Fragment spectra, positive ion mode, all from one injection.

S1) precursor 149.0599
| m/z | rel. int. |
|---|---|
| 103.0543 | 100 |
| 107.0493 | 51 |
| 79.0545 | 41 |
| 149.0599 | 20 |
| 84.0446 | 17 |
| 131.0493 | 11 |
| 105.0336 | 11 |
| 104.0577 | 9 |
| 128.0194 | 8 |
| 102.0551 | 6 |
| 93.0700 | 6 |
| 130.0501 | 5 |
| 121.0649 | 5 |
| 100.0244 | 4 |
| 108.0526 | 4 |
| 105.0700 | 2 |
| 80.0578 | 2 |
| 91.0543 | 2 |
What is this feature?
Likely formula C9H8O2 ([M+H]+, ion C9H9O2+). RT 0.5 min.
Peak assignments: m/z 79.0545 C6H7+ (loss of C3H2O2); m/z 93.0700 C7H9+ (loss of C2O2); m/z 103.0543 C8H7+ (loss of CH2O2); m/z 105.0336 C7H5O+ (loss of C2H4O); m/z 107.0493 C7H7O+ (loss of C2H2O); m/z 121.0649 C8H9O+ (loss of CO); m/z 131.0493 C9H7O+ (loss of H2O); m/z 149.0599 precursor

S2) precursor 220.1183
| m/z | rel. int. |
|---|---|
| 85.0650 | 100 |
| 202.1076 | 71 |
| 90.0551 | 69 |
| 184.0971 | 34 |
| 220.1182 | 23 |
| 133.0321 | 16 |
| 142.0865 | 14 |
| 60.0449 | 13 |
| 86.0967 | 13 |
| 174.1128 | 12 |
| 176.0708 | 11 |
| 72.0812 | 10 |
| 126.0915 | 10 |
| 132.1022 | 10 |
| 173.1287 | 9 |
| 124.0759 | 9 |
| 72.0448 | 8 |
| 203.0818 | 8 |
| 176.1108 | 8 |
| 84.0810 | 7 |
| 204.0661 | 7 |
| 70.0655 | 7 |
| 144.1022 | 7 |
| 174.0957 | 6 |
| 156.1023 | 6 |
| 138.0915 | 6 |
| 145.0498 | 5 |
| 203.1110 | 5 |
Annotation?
Likely formula C9H17NO5 ([M+H]+, ion C9H18NO5+). RT 0.5 min.
Peak assignments: m/z 60.0449 C2H6NO+; m/z 70.0655 C4H8N+; m/z 72.0448 C3H6NO+; m/z 72.0812 C4H10N+; m/z 84.0810 C5H10N+; m/z 85.0650 C5H9O+; m/z 86.0967 C5H12N+; m/z 90.0551 C3H8NO2+; m/z 124.0759 C7H10NO+ (loss of C2H8O4); m/z 126.0915 C7H12NO+ (loss of C2H6O4); m/z 132.1022 C6H14NO2+ (loss of C3H4O3); m/z 138.0915 C8H12NO+ (loss of CH6O4); m/z 142.0865 C7H12NO2+ (loss of C2H6O3); m/z 144.1022 C7H14NO2+ (loss of C2H4O3); m/z 145.0498 C6H9O4+ (loss of C3H9NO); m/z 156.1023 C8H14NO2+ (loss of CH2O2 + H2O); m/z 174.1128 C8H16NO3+ (loss of CH2O2); m/z 184.0971 C9H14NO3+ (loss of 2 H2O); m/z 202.1076 C9H16NO4+ (loss of H2O); m/z 220.1182 precursor
Candidates for C9H17NO5 [M+H]+, with the chance of each: pantothenic acid, CC(C)(CO)C(O)C(=O)NCCC(=O)O (48%); CC(C)(CO)C(O)C(=O)OCCC(N)=O (10%); 3-[(3,5-dihydroxy-3-methylpentanoyl)amino]propanoic acid, CC(O)(CCO)CC(=O)NCCC(=O)O (5%); none of these (37%)

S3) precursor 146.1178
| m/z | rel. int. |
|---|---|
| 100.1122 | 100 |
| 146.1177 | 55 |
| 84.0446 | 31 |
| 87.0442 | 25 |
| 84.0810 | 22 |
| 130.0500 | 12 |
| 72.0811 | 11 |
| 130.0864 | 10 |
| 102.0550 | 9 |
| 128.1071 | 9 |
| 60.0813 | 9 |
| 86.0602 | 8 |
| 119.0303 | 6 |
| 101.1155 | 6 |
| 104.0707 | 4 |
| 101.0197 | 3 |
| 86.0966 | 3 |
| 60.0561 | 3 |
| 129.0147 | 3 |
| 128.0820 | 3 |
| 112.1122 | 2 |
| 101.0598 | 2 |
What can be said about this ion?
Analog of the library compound (CC(O)CNC(C)C(=O)O); mass difference -1.9793, +CH2 -O. Formula C7H15NO2, [M+H]+. The scaffold is a hypothesis. RT 0.3 min.
Peak assignments: m/z 72.0811 C4H10N+ (loss of C3H6O2); m/z 84.0446 C4H6NO+ (loss of C3H10O); m/z 84.0810 C5H10N+ (loss of C2H6O2); m/z 86.0966 C5H12N+ (loss of C2H4O2); m/z 100.1122 C6H14N+ (loss of CH2O2); m/z 102.0550 C4H8NO2+ (loss of C3H8); m/z 128.1071 C7H14NO+ (loss of H2O); m/z 130.0864 C6H12NO2+ (loss of CH4); m/z 146.1177 precursor

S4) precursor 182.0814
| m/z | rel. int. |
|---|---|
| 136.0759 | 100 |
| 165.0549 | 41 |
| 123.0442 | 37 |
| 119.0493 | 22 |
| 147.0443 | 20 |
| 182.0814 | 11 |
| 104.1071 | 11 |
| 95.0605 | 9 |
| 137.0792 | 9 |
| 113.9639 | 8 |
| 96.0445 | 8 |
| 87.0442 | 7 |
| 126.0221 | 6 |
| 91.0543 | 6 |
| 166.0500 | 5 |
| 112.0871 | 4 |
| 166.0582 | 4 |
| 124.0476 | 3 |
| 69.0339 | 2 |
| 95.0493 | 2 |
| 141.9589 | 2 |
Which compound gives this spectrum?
Tentative: Tyrosine (C9H11NO3, [M+H]+), NC(Cc1ccc(O)cc1)C(=O)O, or a close isomer. RT 0.3 min.
Peak assignments: m/z 91.0543 C7H7+ (loss of C2H5NO3); m/z 95.0493 C6H7O+ (loss of C3H5NO2); m/z 119.0493 C8H7O+ (loss of CH5NO2); m/z 123.0442 C7H7O2+ (loss of C2H5NO); m/z 136.0759 C8H10NO+ (loss of CH2O2); m/z 147.0443 C9H7O2+ (loss of H2O + NH3); m/z 165.0549 C9H9O3+ (loss of NH3); m/z 182.0814 precursor

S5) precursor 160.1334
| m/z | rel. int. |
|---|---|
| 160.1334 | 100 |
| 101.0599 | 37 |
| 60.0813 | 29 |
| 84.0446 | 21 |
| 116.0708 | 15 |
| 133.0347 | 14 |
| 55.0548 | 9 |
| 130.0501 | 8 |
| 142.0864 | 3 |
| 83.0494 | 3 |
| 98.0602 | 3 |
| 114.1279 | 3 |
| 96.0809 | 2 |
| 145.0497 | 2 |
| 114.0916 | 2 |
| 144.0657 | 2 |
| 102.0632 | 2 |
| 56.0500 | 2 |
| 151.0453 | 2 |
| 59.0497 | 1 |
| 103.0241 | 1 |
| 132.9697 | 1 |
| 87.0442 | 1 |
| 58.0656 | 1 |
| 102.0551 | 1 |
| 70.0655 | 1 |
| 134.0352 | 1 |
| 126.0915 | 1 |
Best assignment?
The ion is C8H18NO2+. RT 0.3 min.
Peak assignments: m/z 55.0548 C4H7+; m/z 56.0500 C3H6N+; m/z 60.0813 C3H10N+; m/z 83.0494 C5H7O+ (loss of C3H11NO); m/z 84.0446 C4H6NO+ (loss of C4H12O); m/z 96.0809 C6H10N+ (loss of C2H8O2); m/z 98.0602 C5H8NO+ (loss of C3H10O); m/z 101.0599 C5H9O2+ (loss of C3H9N); m/z 114.0916 C6H12NO+ (loss of C2H6O); m/z 114.1279 C7H16N+ (loss of CH2O2); m/z 116.0708 C5H10NO2+ (loss of C3H8); m/z 160.1334 precursor

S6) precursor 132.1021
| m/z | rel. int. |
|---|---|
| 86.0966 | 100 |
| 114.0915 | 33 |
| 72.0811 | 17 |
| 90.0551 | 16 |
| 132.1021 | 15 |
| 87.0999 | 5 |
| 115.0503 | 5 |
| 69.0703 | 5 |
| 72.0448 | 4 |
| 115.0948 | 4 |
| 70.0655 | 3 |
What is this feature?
The ion is C6H14NO2+. RT 0.3 min.
Peak assignments: m/z 69.0703 C5H9+ (loss of CH5NO2); m/z 72.0448 C3H6NO+ (loss of C3H8O); m/z 72.0811 C4H10N+ (loss of C2H4O2); m/z 86.0966 C5H12N+ (loss of CH2O2); m/z 90.0551 C3H8NO2+ (loss of C3H6); m/z 114.0915 C6H12NO+ (loss of H2O); m/z 132.1021 precursor

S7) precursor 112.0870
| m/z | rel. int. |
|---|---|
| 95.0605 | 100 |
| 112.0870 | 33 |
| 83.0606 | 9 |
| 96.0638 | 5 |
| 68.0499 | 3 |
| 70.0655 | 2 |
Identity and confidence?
The ion is C5H10N3+. Likely class: Organonitrogen compounds. May be an in-source fragment. RT 0.3 min.
Peak assignments: m/z 83.0606 C4H7N2+ (loss of CH3N); m/z 95.0605 C5H7N2+ (loss of NH3); m/z 112.0870 precursor

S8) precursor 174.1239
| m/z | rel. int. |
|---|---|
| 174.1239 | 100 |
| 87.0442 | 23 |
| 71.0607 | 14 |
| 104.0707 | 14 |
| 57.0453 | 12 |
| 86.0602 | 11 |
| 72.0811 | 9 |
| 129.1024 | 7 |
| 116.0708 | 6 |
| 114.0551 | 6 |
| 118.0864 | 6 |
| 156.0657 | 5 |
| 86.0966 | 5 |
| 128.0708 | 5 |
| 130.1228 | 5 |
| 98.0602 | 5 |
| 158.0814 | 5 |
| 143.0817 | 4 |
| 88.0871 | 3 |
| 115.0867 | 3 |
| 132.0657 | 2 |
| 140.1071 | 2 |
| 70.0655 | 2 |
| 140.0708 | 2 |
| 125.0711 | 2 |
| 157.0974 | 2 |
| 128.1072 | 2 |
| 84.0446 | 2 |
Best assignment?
Likely formula C7H15N3O2 ([M+H]+, ion C7H16N3O2+). RT 0.3 min.
Peak assignments: m/z 57.0453 C2H5N2+; m/z 70.0655 C4H8N+; m/z 71.0607 C3H7N2+; m/z 72.0811 C4H10N+; m/z 84.0446 C4H6NO+ (loss of C3H10N2O); m/z 86.0602 C4H8NO+ (loss of C3H8N2O); m/z 86.0966 C5H12N+ (loss of C2H4N2O2); m/z 87.0442 C4H7O2+ (loss of C3H9N3); m/z 88.0871 C3H10N3+ (loss of C4H6O2); m/z 98.0602 C5H8NO+ (loss of C2H8N2O); m/z 104.0707 C4H10NO2+ (loss of C3H6N2); m/z 114.0551 C5H8NO2+ (loss of C2H8N2); m/z 115.0867 C5H11N2O+ (loss of C2H5NO); m/z 116.0708 C5H10NO2+ (loss of C2H6N2); m/z 118.0864 C5H12NO2+ (loss of C2H4N2); m/z 125.0711 C6H9N2O+ (loss of CH7NO); m/z 128.0708 C6H10NO2+ (loss of CH6N2); m/z 129.1024 C6H13N2O+ (loss of CH3NO); m/z 143.0817 C6H11N2O2+ (loss of CH5N); m/z 157.0974 C7H13N2O2+ (loss of NH3); m/z 174.1239 precursor
Candidates for C7H15N3O2 [M+H]+, with the chance of each: CN=C(NC)NCCCC(=O)O (in silico) (22%); none of these (78%)

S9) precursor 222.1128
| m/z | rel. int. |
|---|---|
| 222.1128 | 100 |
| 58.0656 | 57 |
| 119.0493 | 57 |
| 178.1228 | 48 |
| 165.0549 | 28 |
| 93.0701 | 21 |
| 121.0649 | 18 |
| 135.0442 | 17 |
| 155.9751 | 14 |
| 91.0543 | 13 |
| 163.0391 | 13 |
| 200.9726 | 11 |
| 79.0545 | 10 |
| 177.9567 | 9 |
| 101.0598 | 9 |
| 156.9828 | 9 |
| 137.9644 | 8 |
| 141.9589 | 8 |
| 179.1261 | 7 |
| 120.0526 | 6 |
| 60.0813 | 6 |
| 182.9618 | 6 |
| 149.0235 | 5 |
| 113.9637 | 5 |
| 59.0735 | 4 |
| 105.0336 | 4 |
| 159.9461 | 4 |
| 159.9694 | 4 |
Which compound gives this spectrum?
The ion is C12H16NO3+. RT 0.1 min.
Peak assignments: m/z 58.0656 C3H8N+; m/z 60.0813 C3H10N+; m/z 79.0545 C6H7+; m/z 91.0543 C7H7+; m/z 93.0701 C7H9+; m/z 101.0598 C5H9O2+; m/z 105.0336 C7H5O+; m/z 119.0493 C8H7O+; m/z 121.0649 C8H9O+; m/z 135.0442 C8H7O2+ (loss of C4H9NO); m/z 149.0235 C8H5O3+ (loss of C4H11N); m/z 163.0391 C9H7O3+ (loss of C3H9N); m/z 165.0549 C9H9O3+ (loss of C3H7N); m/z 178.1228 C11H16NO+ (loss of CO2); m/z 222.1128 precursor

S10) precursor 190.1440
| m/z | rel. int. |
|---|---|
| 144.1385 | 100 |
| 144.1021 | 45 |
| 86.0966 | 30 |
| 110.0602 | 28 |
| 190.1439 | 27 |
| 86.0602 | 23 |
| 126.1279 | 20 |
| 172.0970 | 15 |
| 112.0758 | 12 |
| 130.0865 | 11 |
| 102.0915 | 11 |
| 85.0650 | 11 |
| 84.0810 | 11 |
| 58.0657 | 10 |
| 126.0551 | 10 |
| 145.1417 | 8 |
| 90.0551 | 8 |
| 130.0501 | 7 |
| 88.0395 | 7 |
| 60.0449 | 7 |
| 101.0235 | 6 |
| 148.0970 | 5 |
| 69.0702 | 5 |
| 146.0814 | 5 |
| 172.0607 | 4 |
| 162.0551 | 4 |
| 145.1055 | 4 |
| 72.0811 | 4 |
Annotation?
Likely formula C9H19NO3 ([M+H]+, ion C9H20NO3+). RT 0.4 min.
Peak assignments: m/z 58.0657 C3H8N+; m/z 60.0449 C2H6NO+; m/z 69.0702 C5H9+; m/z 84.0810 C5H10N+; m/z 85.0650 C5H9O+; m/z 86.0602 C4H8NO+; m/z 86.0966 C5H12N+; m/z 88.0395 C3H6NO2+; m/z 90.0551 C3H8NO2+; m/z 101.0235 C4H5O3+ (loss of C5H15N); m/z 102.0915 C5H12NO+ (loss of C4H8O2); m/z 110.0602 C6H8NO+ (loss of C3H12O2); m/z 112.0758 C6H10NO+ (loss of C3H10O2); m/z 126.1279 C8H16N+ (loss of CH2O2 + H2O); m/z 130.0865 C6H12NO2+ (loss of C3H8O); m/z 144.1021 C7H14NO2+ (loss of C2H6O); m/z 144.1385 C8H18NO+ (loss of CH2O2); m/z 146.0814 C6H12NO3+ (loss of C3H8); m/z 148.0970 C6H14NO3+ (loss of C3H6); m/z 190.1439 precursor
Candidates for C9H19NO3 [M+H]+, with the chance of each: CCC(C)C(NC(C)CO)C(=O)O (10%); none of these (90%)

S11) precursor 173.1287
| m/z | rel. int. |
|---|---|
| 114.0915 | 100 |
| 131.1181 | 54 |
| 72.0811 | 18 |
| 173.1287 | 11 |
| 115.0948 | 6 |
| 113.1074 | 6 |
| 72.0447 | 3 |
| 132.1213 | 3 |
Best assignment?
Level 2: N-(4-acetamidobutyl)acetamide | C8H16N2O2 | [M+H]+ | CC(=O)NCCCCNC(C)=O. Class: Carboxylic acids and derivatives. RT 0.5 min.
Peak assignments: m/z 72.0447 C3H6NO+; m/z 72.0811 C4H10N+; m/z 113.1074 C6H13N2+ (loss of C2H4O2); m/z 114.0915 C6H12NO+ from *CCCCNC(C)=O; m/z 131.1181 C6H15N2O+ (loss of C2H2O); m/z 173.1287 precursor

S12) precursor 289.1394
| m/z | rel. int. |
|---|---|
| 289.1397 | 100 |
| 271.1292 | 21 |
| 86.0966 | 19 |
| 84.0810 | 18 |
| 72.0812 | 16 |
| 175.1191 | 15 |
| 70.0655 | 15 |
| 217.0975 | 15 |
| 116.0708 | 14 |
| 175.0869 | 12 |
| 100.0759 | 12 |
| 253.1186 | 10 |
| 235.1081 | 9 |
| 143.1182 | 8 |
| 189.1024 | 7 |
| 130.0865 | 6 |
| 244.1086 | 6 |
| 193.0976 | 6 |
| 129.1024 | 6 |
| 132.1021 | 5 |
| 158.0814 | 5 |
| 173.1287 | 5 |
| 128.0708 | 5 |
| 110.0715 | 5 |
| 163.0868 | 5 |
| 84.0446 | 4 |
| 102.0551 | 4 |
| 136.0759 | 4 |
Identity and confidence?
Likely formula C12H20N2O6 ([M+H]+, ion C12H21N2O6+). RT 0.3 min.
Peak assignments: m/z 70.0655 C4H8N+; m/z 72.0812 C4H10N+; m/z 84.0446 C4H6NO+; m/z 84.0810 C5H10N+; m/z 86.0966 C5H12N+; m/z 100.0759 C5H10NO+; m/z 102.0551 C4H8NO2+; m/z 116.0708 C5H10NO2+; m/z 128.0708 C6H10NO2+; m/z 129.1024 C6H13N2O+; m/z 130.0865 C6H12NO2+; m/z 132.1021 C6H14NO2+; m/z 136.0759 C8H10NO+; m/z 143.1182 C7H15N2O+; m/z 158.0814 C7H12NO3+; m/z 163.0868 C9H11N2O+; m/z 173.1287 C8H17N2O2+; m/z 175.0869 C10H11N2O+; m/z 189.1024 C11H13N2O+; m/z 193.0976 C10H13N2O2+ (loss of C2H8O4); m/z 217.0975 C12H13N2O2+ (loss of H8O4); m/z 235.1081 C12H15N2O3+ (loss of 3 H2O); m/z 253.1186 C12H17N2O4+ (loss of 2 H2O); m/z 271.1292 C12H19N2O5+ (loss of H2O); m/z 289.1397 precursor

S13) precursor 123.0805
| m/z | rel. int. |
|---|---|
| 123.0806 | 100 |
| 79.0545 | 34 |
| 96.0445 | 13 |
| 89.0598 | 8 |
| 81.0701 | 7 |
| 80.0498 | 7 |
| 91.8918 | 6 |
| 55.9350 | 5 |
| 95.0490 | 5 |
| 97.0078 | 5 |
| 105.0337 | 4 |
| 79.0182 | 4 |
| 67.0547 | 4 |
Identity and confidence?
The ion is C8H11O+. May be an in-source fragment. RT 0.1 min.
Peak assignments: m/z 67.0547 C5H7+ (loss of C3H4O); m/z 79.0182 C5H3O+ (loss of C3H8); m/z 79.0545 C6H7+ (loss of C2H4O); m/z 81.0701 C6H9+ (loss of C2H2O); m/z 95.0490 C6H7O+ (loss of C2H4); m/z 123.0806 precursor

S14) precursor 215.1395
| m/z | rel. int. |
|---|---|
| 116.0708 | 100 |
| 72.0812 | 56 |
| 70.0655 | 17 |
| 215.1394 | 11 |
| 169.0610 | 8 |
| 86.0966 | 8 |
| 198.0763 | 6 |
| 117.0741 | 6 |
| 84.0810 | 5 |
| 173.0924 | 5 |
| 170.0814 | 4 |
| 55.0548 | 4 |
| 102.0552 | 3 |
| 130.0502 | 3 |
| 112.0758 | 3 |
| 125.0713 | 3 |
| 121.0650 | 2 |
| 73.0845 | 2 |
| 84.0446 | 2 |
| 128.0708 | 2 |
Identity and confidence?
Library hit: Valylproline; C10H18N2O3; [M+H]+; C(C)(C)C(N)C(=O)N1CCCC1C(=O)O. RT 0.5 min.
Peak assignments: m/z 55.0548 C4H7+; m/z 70.0655 C4H8N+ pyrrolinium (proline/pyrrolidine immonium); m/z 72.0812 C4H10N+ valine immonium; m/z 84.0446 C4H6NO+; m/z 84.0810 C5H10N+; m/z 86.0966 C5H12N+; m/z 116.0708 C5H10NO2+ from *N1CCCC1C(=O)O; m/z 125.0713 C6H9N2O+ (loss of C4H10O2); m/z 170.0814 C8H12NO3+ (loss of C2H7N); m/z 215.1394 precursor

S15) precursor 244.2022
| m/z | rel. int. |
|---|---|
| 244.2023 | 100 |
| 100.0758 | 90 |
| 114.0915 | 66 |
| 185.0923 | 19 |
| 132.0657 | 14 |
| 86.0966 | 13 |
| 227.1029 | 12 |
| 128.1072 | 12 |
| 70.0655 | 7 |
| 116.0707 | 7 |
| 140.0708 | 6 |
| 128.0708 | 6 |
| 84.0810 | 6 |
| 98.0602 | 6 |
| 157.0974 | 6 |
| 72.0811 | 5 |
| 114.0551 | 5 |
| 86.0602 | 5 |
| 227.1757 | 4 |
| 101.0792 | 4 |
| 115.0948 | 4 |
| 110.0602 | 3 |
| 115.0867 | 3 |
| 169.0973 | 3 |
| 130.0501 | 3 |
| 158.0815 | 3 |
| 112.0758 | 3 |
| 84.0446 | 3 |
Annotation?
The ion is C12H26N3O2+. Likely class: Carboxylic acids and derivatives. RT 0.4 min.
Peak assignments: m/z 70.0655 C4H8N+; m/z 72.0811 C4H10N+; m/z 84.0810 C5H10N+; m/z 86.0602 C4H8NO+; m/z 86.0966 C5H12N+; m/z 98.0602 C5H8NO+; m/z 100.0758 C5H10NO+; m/z 114.0551 C5H8NO2+; m/z 114.0915 C6H12NO+; m/z 116.0707 C5H10NO2+; m/z 128.0708 C6H10NO2+; m/z 128.1072 C7H14NO+; m/z 157.0974 C7H13N2O2+ (loss of C5H13N); m/z 227.1757 C12H23N2O2+ (loss of NH3); m/z 244.2023 precursor

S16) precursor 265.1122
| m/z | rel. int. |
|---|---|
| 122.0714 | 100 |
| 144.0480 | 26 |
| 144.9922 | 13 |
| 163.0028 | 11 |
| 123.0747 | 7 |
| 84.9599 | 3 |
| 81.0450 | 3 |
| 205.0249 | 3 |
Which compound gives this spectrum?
The ion is C12H17N4OS+. Likely class: Diazines. RT 0.3 min.
Peak assignments: m/z 122.0714 C6H8N3+; m/z 144.0480 C6H10NOS+

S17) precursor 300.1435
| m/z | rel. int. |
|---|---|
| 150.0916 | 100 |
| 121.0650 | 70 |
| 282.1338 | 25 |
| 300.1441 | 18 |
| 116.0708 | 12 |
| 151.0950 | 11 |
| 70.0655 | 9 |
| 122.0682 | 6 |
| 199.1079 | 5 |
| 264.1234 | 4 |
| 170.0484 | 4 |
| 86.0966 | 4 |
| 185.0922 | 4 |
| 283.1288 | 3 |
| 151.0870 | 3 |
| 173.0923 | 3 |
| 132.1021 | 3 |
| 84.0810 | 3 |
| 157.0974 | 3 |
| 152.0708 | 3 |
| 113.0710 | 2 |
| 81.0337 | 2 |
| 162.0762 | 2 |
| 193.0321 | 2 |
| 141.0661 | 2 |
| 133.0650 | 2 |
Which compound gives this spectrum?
Likely formula C14H21NO6 ([M+H]+, ion C14H22NO6+). RT 0.4 min.
Peak assignments: m/z 70.0655 C4H8N+; m/z 116.0708 C5H10NO2+; m/z 121.0650 C8H9O+; m/z 150.0916 C9H12NO+; m/z 264.1234 C14H18NO4+ (loss of 2 H2O); m/z 282.1338 C14H20NO5+ (loss of H2O); m/z 300.1441 precursor
Candidates for C14H21NO6 [M+H]+, with the chance of each: OCC1OC(O)(CNCCc2ccc(O)cc2)C(O)C1O (in silico) (7%); O=C(CNCCc1ccc(O)cc1)C(O)C(O)C(O)CO (in silico) (7%); none of these (86%)

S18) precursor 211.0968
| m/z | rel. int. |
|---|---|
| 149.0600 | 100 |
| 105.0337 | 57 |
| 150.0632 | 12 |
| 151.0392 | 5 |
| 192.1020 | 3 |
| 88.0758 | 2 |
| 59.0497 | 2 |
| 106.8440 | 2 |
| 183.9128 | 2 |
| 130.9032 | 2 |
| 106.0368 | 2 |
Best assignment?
Likely formula C11H14O4 ([M+H]+, ion C11H15O4+). Likely class: Benzene and substituted derivatives. RT 0.1 min.
Peak assignments: m/z 105.0337 C7H5O+; m/z 149.0600 C9H9O2+ (loss of C2H6O2); m/z 151.0392 C8H7O3+ (loss of C3H8O)
Candidates for C11H14O4 [M+H]+, with the chance of each: 2-(2-Hydroxyethoxy)ethyl benzoate, O=C(OCCOCCO)c1ccccc1 (57%); none of these (43%)

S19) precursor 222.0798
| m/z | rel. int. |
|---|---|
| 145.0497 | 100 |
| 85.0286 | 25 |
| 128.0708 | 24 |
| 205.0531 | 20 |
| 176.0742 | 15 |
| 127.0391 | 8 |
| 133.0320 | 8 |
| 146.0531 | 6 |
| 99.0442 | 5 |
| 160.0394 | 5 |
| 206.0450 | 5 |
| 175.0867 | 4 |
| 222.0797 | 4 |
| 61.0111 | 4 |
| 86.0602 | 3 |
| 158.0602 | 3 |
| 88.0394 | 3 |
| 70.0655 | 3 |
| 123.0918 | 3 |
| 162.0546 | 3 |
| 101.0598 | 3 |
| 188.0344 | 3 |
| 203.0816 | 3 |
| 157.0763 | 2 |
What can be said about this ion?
Best ion formula, uncertain: C8H16NO4S+. RT 0.4 min.
Peak assignments: m/z 85.0286 C4H5O2+; m/z 99.0442 C5H7O2+; m/z 127.0391 C6H7O3+ (loss of C2H9NOS); m/z 128.0708 C6H10NO2+ (loss of C2H6O2S); m/z 133.0320 C5H9O2S+ (loss of C3H7NO2); m/z 145.0497 C6H9O4+ (loss of C2H7NS); m/z 176.0742 C7H14NO2S+ (loss of CH2O2); m/z 205.0531 C8H13O4S+ (loss of NH3); m/z 222.0797 precursor

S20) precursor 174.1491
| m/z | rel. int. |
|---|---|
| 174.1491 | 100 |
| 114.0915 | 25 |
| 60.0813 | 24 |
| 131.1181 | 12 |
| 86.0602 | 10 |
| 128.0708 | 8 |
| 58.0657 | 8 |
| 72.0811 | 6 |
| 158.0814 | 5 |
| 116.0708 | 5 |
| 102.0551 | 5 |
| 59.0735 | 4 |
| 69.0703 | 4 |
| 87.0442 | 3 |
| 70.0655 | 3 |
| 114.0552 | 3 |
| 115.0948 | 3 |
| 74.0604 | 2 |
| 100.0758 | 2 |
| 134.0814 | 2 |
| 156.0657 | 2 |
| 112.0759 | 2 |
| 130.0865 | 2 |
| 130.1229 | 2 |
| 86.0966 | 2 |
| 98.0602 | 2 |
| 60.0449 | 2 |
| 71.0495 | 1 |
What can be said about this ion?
The ion is C9H20NO2+. RT 0.4 min.
Peak assignments: m/z 58.0657 C3H8N+; m/z 60.0449 C2H6NO+; m/z 60.0813 C3H10N+; m/z 69.0703 C5H9+; m/z 70.0655 C4H8N+; m/z 71.0495 C4H7O+; m/z 72.0811 C4H10N+; m/z 74.0604 C3H8NO+; m/z 86.0602 C4H8NO+ (loss of C5H12O); m/z 86.0966 C5H12N+ (loss of C4H8O2); m/z 87.0442 C4H7O2+ (loss of C5H13N); m/z 100.0758 C5H10NO+ (loss of C4H10O); m/z 102.0551 C4H8NO2+ (loss of C5H12); m/z 112.0759 C6H10NO+ (loss of C3H10O); m/z 114.0915 C6H12NO+ (loss of C3H8O); m/z 116.0708 C5H10NO2+ (loss of C4H10); m/z 130.0865 C6H12NO2+ (loss of C3H8); m/z 130.1229 C7H16NO+ (loss of C2H4O); m/z 174.1491 precursor

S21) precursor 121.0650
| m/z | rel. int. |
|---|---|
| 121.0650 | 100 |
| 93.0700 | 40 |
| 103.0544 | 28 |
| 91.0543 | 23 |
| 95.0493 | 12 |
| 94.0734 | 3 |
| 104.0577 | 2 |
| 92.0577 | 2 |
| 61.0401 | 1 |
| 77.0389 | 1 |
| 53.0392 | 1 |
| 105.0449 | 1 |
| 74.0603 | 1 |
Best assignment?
The ion is C8H9O+. RT 0.4 min.
Peak assignments: m/z 91.0543 C7H7+ (loss of CH2O); m/z 93.0700 C7H9+ (loss of CO); m/z 95.0493 C6H7O+ (loss of C2H2); m/z 103.0544 C8H7+ (loss of H2O); m/z 121.0650 precursor

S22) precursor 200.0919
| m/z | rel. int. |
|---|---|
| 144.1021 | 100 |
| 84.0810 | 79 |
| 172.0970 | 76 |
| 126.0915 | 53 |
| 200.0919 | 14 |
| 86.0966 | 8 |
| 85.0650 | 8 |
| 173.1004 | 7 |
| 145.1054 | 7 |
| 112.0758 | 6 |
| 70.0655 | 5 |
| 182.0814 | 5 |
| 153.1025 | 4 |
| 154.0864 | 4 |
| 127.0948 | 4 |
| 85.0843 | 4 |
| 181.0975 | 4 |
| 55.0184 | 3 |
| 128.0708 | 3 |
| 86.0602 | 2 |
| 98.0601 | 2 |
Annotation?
The ion is C9H14NO4+. RT 0.4 min.
Peak assignments: m/z 70.0655 C4H8N+; m/z 84.0810 C5H10N+; m/z 85.0650 C5H9O+; m/z 86.0966 C5H12N+; m/z 112.0758 C6H10NO+ (loss of C3H4O3); m/z 126.0915 C7H12NO+ (loss of C2H2O3); m/z 144.1021 C7H14NO2+ (loss of C2O2); m/z 154.0864 C8H12NO2+ (loss of CH2O2); m/z 172.0970 C8H14NO3+ (loss of CO); m/z 182.0814 C9H12NO3+ (loss of H2O); m/z 200.0919 precursor
Candidates for C9H13NO4 [M+H]+, with the chance of each: 1-(2-oxopropanoyl)piperidine-2-carboxylic acid, CC(=O)C(=O)N1CCCCC1C(=O)O (16%); none of these (84%)

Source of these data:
Organism: Mus musculus
Instrument: Q Exactive
Study design: Pregnant mouse dams were given ampicillin or PBS either before delivery (antepartum) or after birth (postpartum). Fecal and serum samples from dams and infants were profiled by untargeted LC-MS/MS over time to see how maternal antibiotics change the metabolome.
Material: feces
Method: C18 positive mode DDA Q Exactive
Dataset: Maternal Infant Mouse Antibiotics
